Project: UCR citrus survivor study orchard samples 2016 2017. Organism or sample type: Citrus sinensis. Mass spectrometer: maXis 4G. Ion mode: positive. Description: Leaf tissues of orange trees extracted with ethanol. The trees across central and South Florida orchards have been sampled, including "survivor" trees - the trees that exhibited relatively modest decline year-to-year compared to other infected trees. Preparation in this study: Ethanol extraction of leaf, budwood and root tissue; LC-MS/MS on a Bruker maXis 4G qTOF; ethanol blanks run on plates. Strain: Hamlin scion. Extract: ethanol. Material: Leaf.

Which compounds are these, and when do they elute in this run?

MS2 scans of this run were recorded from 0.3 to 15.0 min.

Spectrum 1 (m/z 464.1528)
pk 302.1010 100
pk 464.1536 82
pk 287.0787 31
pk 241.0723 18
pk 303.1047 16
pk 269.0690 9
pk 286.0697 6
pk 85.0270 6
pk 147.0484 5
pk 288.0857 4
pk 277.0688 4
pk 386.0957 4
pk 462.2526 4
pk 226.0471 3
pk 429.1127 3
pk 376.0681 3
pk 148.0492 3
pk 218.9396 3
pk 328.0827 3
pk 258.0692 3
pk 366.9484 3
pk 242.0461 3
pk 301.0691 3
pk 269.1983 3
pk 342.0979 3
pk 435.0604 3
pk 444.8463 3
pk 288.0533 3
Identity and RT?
Likely formula C22H25NO10 ([M+H]+, ion C22H26NO10+). It comes off at 185 s.
Peaks: m/z 464.1536 C22H26NO10+ (precursor) | m/z 302.1010 C16H16NO5+ (loss of C6H10O5) | m/z 287.0787 C15H13NO5+• | m/z 286.0697 C15H12NO5+ (loss of C7H14O5) | m/z 241.0723 C14H11NO3+•

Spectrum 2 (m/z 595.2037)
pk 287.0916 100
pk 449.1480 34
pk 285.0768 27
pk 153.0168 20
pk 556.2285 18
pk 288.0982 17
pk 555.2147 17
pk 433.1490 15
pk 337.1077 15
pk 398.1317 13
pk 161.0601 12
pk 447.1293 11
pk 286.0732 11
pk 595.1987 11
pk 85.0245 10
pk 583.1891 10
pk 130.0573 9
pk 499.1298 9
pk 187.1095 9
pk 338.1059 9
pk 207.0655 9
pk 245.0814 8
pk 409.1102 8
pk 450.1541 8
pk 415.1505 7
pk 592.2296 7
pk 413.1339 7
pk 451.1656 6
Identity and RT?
Ion formula C28H35O14+; adduct and structure open. Class: Flavonoids. It comes off at 209 s.
Peaks: m/z 595.1987 C28H35O14+ (precursor) | m/z 447.1293 C22H23O10+ (loss of C6H12O4) | m/z 433.1490 C22H25O9+ (loss of C6H10O5) | m/z 337.1077 C20H17O5+ | m/z 288.0982 C16H16O5+• | m/z 287.0916 C16H15O5+ | m/z 245.0814 C14H13O4+ | m/z 207.0655 C11H11O4+ | m/z 161.0601 C10H9O2+

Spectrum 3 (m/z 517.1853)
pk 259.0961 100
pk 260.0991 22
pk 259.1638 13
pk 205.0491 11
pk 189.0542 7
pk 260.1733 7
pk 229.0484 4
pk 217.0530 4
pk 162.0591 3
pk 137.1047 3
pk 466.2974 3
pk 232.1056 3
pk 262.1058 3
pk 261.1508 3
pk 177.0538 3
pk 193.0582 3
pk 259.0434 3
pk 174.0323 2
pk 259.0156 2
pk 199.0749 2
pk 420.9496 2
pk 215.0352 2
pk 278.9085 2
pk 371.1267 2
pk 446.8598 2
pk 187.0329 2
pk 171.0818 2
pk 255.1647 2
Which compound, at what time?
Ion formula C30H29O8+; adduct and structure open. It comes off at 369 s.
Peaks: m/z 259.0961 C15H15O4+ | m/z 229.0484 C13H9O4+ | m/z 205.0491 C11H9O4+ | m/z 189.0542 C11H9O3+

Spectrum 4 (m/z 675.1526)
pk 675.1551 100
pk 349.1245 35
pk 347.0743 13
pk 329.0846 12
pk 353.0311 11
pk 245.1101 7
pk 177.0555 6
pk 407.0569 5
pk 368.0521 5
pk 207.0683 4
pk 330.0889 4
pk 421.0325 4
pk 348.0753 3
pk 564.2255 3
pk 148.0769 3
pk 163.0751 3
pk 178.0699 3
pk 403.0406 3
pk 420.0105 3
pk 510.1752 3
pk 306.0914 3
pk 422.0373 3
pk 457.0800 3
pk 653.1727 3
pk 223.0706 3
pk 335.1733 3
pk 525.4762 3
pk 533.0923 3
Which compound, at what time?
Ion formula C29H32NaO17+; adduct and structure open. It comes off at 176 s.
Peaks: m/z 675.1551 C29H32NaO17+ (precursor) | m/z 533.0923 C24H21O14+ (loss of C5H11NaO3) | m/z 457.0800 C13H22NaO16+ | m/z 407.0569 C16H16NaO11+ | m/z 368.0521 C19H12O8+• | m/z 349.1245 C16H22NaO7+ | m/z 347.0743 C15H16NaO8+ | m/z 329.0846 C12H18NaO9+ | m/z 163.0751 C10H11O2+

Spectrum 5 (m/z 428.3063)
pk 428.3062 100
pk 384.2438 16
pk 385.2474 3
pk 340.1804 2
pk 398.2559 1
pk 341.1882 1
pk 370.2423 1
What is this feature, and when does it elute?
Ion formula C29H38N3+; adduct and structure open. It comes off at 463 s.
Ranked candidates for C29H38N3 [M]+: CCNc1ccc(C(=C2C=CC(=[N+](CC)CC)C=C2)c2ccc(N(CC)CC)cc2)cc1 (0.07) | CCN(CC)c1ccc(C(=C2C=CC(=[N+](C)C)C=C2)c2ccc(N(CC)CC)cc2)cc1 (0.06) | something else (0.87)
Peaks: m/z 428.3062 C29H38N3+ (precursor) | m/z 384.2438 C26H30N3+ (loss of C3H8)
